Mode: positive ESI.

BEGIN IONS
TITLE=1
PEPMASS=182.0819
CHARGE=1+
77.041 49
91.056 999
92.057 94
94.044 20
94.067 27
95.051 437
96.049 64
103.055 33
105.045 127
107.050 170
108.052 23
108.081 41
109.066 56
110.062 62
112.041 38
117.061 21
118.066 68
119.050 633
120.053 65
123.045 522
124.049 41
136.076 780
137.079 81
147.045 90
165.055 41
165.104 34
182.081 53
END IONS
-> Level 2: Tyrosine | C9H11NO3 | [M+H]+ | NC(Cc1ccc(O)cc1)C(=O)O. Retention time: 0.4 min.
Fragment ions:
  91.056 = C7H7+ benzyl/tropylium
  95.051 = C6H7O+ (*c1ccc(O)cc1)
  103.055 = C8H7+ (loss of CH5NO3)
  107.050 = C7H7O+ hydroxybenzyl
  109.066 = C7H9O+ (*Cc1ccc(O)cc1)
  118.066 = C8H8N+ (loss of CH2O2 + H2O)
  119.050 = C8H7O+ (loss of CH5NO2)
  123.045 = C7H7O2+ (loss of C2H5NO)
  136.076 = C8H10NO+ tyrosine immonium
  147.045 = C9H7O2+ (loss of H2O + NH3)
  165.055 = C9H9O3+ (loss of NH3)
  182.081 = C9H12NO3+ precursor

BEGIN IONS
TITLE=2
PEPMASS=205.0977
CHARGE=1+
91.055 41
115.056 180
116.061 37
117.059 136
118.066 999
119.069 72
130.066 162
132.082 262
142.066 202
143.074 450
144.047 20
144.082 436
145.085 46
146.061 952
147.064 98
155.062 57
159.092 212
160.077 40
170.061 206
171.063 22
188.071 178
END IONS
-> Putatively Tryptophan (C11H12N2O2, [M+H]+): NC(Cc1c[nH]c2ccccc12)C(=O)O. Retention time: 1.3 min.
Fragment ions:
  91.055 = C7H7+
  115.056 = C9H7+ (loss of C2H6N2O2)
  118.066 = C8H8N+ (*c1c[nH]c2ccccc12)
  130.066 = C9H8N+ indolylmethyl (quinolinium)
  132.082 = C9H10N+ (*Cc1c[nH]c2ccccc12)
  142.066 = C10H8N+ (loss of CH5NO2)
  143.074 = C10H9N+•
  144.082 = C10H10N+ (loss of CH3NO2)
  146.061 = C9H8NO+ (loss of C2H5NO)
  159.092 = C10H11N2+ tryptophan immonium
  170.061 = C11H8NO+ (loss of H2O + NH3)
  188.071 = C11H10NO2+ (loss of NH3)

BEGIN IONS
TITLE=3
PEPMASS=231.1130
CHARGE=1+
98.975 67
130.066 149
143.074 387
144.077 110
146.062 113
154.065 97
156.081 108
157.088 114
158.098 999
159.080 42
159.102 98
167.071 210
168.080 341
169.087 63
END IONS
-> [M+H]+ of Tetrahydroharman-3-carboxylic acid (C13H14N2O2); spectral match. CC1NC(C(=O)O)Cc2c1[nH]c1ccccc21. Retention time: 2.5 min.
Fragment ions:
  130.066 = C9H8N+ indolylmethyl (quinolinium)
  143.074 = C10H9N+•
  146.062 = C9H8NO+ (loss of C4H7NO)
  154.065 = C11H8N+ (loss of C2H7NO2)
  156.081 = C11H10N+ (loss of C2H5NO2)
  158.098 = C11H12N+ (loss of C2H3NO2)

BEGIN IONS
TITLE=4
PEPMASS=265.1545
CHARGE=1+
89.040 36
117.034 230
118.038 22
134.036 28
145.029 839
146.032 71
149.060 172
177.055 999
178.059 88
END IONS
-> [M+H]+ of Feruloylputrescine (C14H20N2O3); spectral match. COc1cc(C=CC(=O)NCCCCN)ccc1O. Retention time: 2.5 min.
Fragment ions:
  89.040 = C7H5+
  117.034 = C8H5O+
  145.029 = C9H5O2+
  149.060 = C9H9O2+ (*C=Cc1ccc(O)c(OC)c1)
  177.055 = C10H9O3+ feruloyl acylium

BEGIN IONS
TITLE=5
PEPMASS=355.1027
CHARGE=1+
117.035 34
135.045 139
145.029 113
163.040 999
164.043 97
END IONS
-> [M+H]+ of Chlorogenic Acid (C16H18O9); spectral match. OC1(C(=O)O)CC(O)C(O)C(OC(=O)C=Cc2ccc(O)c(O)c2)C1 The isomer Cryptochlorogenic acid (O=C(C=Cc1ccc(O)c(O)c1)OC1C(O)CC(O)(C(=O)O)CC1O) fits about as well. Retention time: 2.6 min.
Fragment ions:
  117.035 = C8H5O+
  135.045 = C8H7O2+
  145.029 = C9H5O2+
  163.040 = C9H7O3+

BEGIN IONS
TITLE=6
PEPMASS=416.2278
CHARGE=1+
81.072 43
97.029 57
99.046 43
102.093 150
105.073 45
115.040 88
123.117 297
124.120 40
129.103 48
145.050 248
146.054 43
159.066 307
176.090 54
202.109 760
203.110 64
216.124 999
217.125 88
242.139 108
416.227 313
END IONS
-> Likely formula C20H33NO8 ([M+H]+, ion C20H34NO8+). Retention time: 3.1 min.
Fragment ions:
  97.029 = C5H5O2+
  115.040 = C5H7O3+
  123.117 = C9H15+
  145.050 = C6H9O4+
  159.066 = C7H11O4+
  202.109 = C9H16NO4+
  216.124 = C10H18NO4+
  242.139 = C12H20NO4+
  416.227 = C20H34NO8+ precursor
Structure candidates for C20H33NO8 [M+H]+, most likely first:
  COC(=O)CCC(=O)OCCN1C(C)(C)CC(OC(=O)CCC(=O)O)CC1(C)C (in silico) (0.17)
  other (0.83)

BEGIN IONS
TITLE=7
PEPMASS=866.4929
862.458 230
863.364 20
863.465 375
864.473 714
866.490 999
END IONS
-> No annotation. Retention time: 3.9 min.

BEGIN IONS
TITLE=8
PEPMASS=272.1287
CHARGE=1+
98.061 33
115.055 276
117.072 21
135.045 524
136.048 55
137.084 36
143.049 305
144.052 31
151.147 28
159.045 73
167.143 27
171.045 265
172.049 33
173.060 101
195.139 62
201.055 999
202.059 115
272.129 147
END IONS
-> [M+H]+ of Piperyline (C16H17NO3); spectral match. O=C(C=CC=Cc1ccc2c(c1)OCO2)N1CCCC1 A positional isomer or stereoisomer could give the same spectrum. Retention time: 5.1 min.
Fragment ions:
  98.061 = C5H8NO+ (*C(=O)N1CCCC1)
  115.055 = C9H7+
  135.045 = C8H7O2+
  143.049 = C10H7O+
  159.045 = C10H7O2+
  171.045 = C11H7O2+
  173.060 = C11H9O2+ (*C=CC=Cc1ccc2c(c1)OCO2)
  201.055 = C12H9O3+ (*C(=O)C=CC=Cc1ccc2c(c1)OCO2)
  272.129 = C16H18NO3+ precursor

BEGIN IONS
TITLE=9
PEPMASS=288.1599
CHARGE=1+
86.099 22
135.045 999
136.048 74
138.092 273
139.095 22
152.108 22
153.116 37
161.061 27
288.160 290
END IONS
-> C17H21NO3, seen as [M+H]+. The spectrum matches Piperanine, O=C(C=CCCc1ccc2c(c1)OCO2)N1CCCCC1 (MSI level 2). No standard was run, so an isomer is possible. Retention time: 5.5 min.
Fragment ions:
  135.045 = C8H7O2+ methylenedioxybenzyl or methoxybenzoyl
  138.092 = C8H12NO+ (*C=CC(=O)N1CCCCC1)
  152.108 = C9H14NO+ (*CC=CC(=O)N1CCCCC1)
  161.061 = C10H9O2+
  288.160 = C17H22NO3+ precursor

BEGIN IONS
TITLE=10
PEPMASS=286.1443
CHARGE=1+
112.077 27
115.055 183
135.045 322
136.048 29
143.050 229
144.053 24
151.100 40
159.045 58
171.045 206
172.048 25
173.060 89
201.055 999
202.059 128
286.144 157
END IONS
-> C17H19NO3, seen as [M+H]+. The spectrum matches Piperine, O=C(C=CC=Cc1ccc2c(c1)OCO2)N1CCCCC1 (MSI level 2). Retention time: 5.6 min.
Fragment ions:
  112.077 = C6H10NO+ (*C(=O)N1CCCCC1)
  115.055 = C9H7+
  135.045 = C8H7O2+
  143.050 = C10H7O+
  159.045 = C10H7O2+
  171.045 = C11H7O2+
  173.060 = C11H9O2+ (*C=CC=Cc1ccc2c(c1)OCO2)
  201.055 = C12H9O3+ (*C(=O)C=CC=Cc1ccc2c(c1)OCO2)
  286.144 = C17H20NO3+ precursor

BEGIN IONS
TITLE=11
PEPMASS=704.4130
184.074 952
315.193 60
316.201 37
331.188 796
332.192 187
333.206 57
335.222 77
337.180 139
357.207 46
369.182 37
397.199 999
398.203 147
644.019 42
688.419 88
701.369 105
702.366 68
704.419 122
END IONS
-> Unknown. Retention time: 6.0 min.

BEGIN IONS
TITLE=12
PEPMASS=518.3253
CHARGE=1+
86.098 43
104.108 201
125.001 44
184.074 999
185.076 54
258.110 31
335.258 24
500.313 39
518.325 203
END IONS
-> [M+H]+ of LPC 18:3, C26H48NO7P (rule-based lipid annotation). The chain is known only by its carbons and double bonds. Retention time: 6.1 min.
Fragment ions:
  104.108 = C5H14NO+
  125.001 = C2H6O4P+
  184.074 = C5H15NO4P+
  518.325 = C26H49NO7P+ precursor

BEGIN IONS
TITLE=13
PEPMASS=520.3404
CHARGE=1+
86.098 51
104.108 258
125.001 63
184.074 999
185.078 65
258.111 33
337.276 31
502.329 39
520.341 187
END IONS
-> Fragments are those of a lysophosphatidylcholine. Mass fits LPC 18:2, C26H50NO7P, as [M+H]+. Retention time: 6.4 min.
Fragment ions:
  104.108 = C5H14NO+
  125.001 = C2H6O4P+
  184.074 = C5H15NO4P+
  520.341 = C26H51NO7P+ precursor

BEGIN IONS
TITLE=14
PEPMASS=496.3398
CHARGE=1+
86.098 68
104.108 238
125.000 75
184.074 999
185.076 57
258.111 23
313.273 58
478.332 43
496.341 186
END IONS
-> Fragments are those of a lysophosphatidylcholine. Mass fits LPC 16:0, C24H50NO7P, as [M+H]+. Branching and the place of the chain on the backbone are not determined. Retention time: 6.6 min.
Fragment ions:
  86.098 = C5H12N+
  104.108 = C5H14NO+
  125.000 = C2H6O4P+
  184.074 = C5H15NO4P+
  478.332 = C24H49NO6P+ (loss of H2O)
  496.341 = C24H51NO7P+ precursor

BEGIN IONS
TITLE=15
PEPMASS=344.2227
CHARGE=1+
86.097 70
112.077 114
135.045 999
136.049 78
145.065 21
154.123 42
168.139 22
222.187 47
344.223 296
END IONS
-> [M+H]+, C21H29NO3, O=C(CCCCCCC=Cc1ccc2c(c1)OCO2)N1CCCCC1, Piperolein B [level 2]. Retention time: 6.9 min.
Fragment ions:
  86.097 = C5H12N+ (*N1CCCCC1)
  112.077 = C6H10NO+ (*C(=O)N1CCCCC1)
  135.045 = C8H7O2+
  145.065 = C10H9O+
  154.123 = C9H16NO+ (*CCCC(=O)N1CCCCC1)
  222.187 = C14H24NO+ (*C=CCCCCCCC(=O)N1CCCCC1)
  344.223 = C21H30NO3+ precursor

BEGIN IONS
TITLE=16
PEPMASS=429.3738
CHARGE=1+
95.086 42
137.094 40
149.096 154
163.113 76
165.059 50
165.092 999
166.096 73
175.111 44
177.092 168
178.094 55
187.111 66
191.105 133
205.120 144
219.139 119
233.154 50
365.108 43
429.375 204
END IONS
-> Composition C29H49O2+; not identified further. Retention time: 10.3 min.
Fragment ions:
  95.086 = C7H11+
  149.096 = C10H13O+
  163.113 = C11H15O+
  165.092 = C10H13O2+
  177.092 = C11H13O2+
  219.139 = C14H19O2+
  233.154 = C15H21O2+
  429.375 = C29H49O2+ precursor
Structure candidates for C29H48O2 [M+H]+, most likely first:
  Cc1c(C)c2c(c(C)c1O)CCC(C)(C=CCC(C)CCCC(C)CCCC(C)C)O2 (0.26)
  other (0.74)

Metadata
Source given for the study: food metagenome
MS platform: maXis
Preparation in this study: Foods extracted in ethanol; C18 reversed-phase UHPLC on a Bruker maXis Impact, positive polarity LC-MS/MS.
Material: food
Dose: 1x dilution
Method: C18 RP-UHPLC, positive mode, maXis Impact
Extract: ethanol
Study: FOOD Project - Plate 1
